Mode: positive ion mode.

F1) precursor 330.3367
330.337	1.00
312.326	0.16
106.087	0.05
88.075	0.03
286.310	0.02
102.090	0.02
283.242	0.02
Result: The ion is C20H44NO2+. Class: Fatty Acyls. Elutes at 7.1 min.
Peaks: 286.310: C18H40NO+; 312.326: C20H42NO+; 330.337: precursor

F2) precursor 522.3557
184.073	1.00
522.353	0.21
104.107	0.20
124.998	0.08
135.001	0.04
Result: LPC 18:1, C26H52NO7P, [M+H]+; lysophosphatidylcholine by its class-specific fragments. Elutes at 7.2 min.
Peaks: 104.107: C5H14NO+; 184.073: C5H15NO4P+; 522.353: precursor

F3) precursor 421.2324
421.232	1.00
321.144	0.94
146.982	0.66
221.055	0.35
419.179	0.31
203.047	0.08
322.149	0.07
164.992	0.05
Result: Likely formula C18H39O7P ([M+Na]+, ion C18H39NaO7P+). Class: Organic phosphoric acids and derivatives. Elutes at 7.4 min.
Ranked candidates for C18H39O7P [M+Na]+: 0.17 Tri(butoxyethyl)phosphate, CCCCOCCOP(=O)(OCCOCCCC)OCCOCCCC; 0.83 not listed
Peaks: 146.982: C2H5NaO4P+; 164.992: C2H7NaO5P+; 221.055: C6H15NaO5P+; 321.144: C12H27NaO6P+; 421.232: precursor

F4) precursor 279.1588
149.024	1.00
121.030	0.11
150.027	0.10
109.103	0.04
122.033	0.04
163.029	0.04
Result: Likely formula C16H22O4 ([M+H]+, ion C16H23O4+). Class: Benzene and substituted derivatives. Elutes at 7.5 min.
Ranked candidates for C16H22O4 [M+H]+: 0.48 Dibutyl phthalate, CCCCOC(=O)c1ccccc1C(=O)OCCCC; 0.09 Diisobutyl phthalate, CC(C)COC(=O)c1ccccc1C(=O)OCC(C)C; 0.04 Octyl hydrogen phthalate, CCCCCCCCOC(=O)c1ccccc1C(=O)O; 0.39 not listed
Peaks: 149.024: C8H5O3+

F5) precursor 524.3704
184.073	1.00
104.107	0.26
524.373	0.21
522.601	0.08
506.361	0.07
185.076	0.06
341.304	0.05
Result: [M+H]+ of LPC 18:0, C26H54NO7P (rule-based lipid annotation). Elutes at 7.6 min.
Peaks: 104.107: C5H14NO+; 184.073: C5H15NO4P+; 341.304: C21H41O3+; 506.361: C26H53NO6P+; 524.373: precursor

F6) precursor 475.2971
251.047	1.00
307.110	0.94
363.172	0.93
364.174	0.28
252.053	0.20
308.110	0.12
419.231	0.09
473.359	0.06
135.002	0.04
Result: Likely formula C28H43O4P ([M+H]+, ion C28H44O4P+). Class: Organic phosphoric acids and derivatives. Elutes at 8.4 min.
Ranked candidates for C28H43O4P [M+H]+: 0.30 bis(2,4-ditert-butylphenyl) hydrogen phosphate, CC(C)(C)c1ccc(OP(=O)(O)Oc2ccc(C(C)(C)C)cc2C(C)(C)C)c(C(C)(C)C)c1; 0.07 bis(2,6-ditert-butylphenyl) hydrogen phosphate, CC(C)(C)c1cccc(C(C)(C)C)c1OP(=O)(O)Oc1c(C(C)(C)C)cccc1C(C)(C)C; 0.04 CC(C)(C)CC(C)(C)c1ccc(OP(=O)(O)Oc2ccc(C(C)(C)CC(C)(C)C)cc2)cc1; 0.03 bis(3,5-ditert-butylphenyl) hydrogen phosphate, CC(C)(C)c1cc(OP(=O)(O)Oc2cc(C(C)(C)C)cc(C(C)(C)C)c2)cc(C(C)(C)C)c1; 0.56 not listed
Peaks: 251.047: C12H12O4P+; 307.110: C16H20O4P+; 363.172: C20H28O4P+

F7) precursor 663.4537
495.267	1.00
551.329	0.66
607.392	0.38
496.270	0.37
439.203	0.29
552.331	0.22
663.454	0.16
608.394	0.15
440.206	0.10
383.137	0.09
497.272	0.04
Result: Level 2: Tris(2,4-di-tert-butylphenyl)phosphate | C42H63O4P | [M+H]+ | CC(C)(C)c1ccc(OP(=O)(Oc2ccc(C(C)(C)C)cc2C(C)(C)C)Oc2ccc(C(C)(C)C)cc2C(C)(C)C)c(C(C)(C)C)c1. Compound class: Organic phosphoric acids and derivatives. Elutes at 11.9 min.
Peaks: 439.203: C26H32O4P+; 495.267: C30H40O4P+; 551.329: C34H48O4P+; 607.392: C38H56O4P+; 663.454: precursor

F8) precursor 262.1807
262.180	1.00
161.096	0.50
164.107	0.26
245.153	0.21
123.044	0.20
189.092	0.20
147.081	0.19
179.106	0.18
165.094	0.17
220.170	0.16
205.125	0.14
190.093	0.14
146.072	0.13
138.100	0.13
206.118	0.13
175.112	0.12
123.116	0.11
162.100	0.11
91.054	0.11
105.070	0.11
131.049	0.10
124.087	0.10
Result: The ion is C16H24NO2+. Elutes at 13.2 min.
Peaks: 91.054: C7H7+; 105.070: C8H9+; 123.044: C7H7O2+; 131.049: C9H7O+; 146.072: C10H10O+•; 147.081: C10H11O+; 161.096: C11H13O+; 164.107: C10H14NO+; 175.112: C12H15O+; 179.106: C11H15O2+; 220.170: C14H22NO+; 245.153: C16H21O2+; 262.180: precursor

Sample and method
Source given for the study: food metagenome
Mass spectrometer: maXis
Preparation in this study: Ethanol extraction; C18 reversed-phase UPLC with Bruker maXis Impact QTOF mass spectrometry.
Material: food
Extract: ethanol
Method: C18 RP-UPLC, Bruker maXis Impact QTOF
Data set: ONR - Human Diet - QTOF
Repository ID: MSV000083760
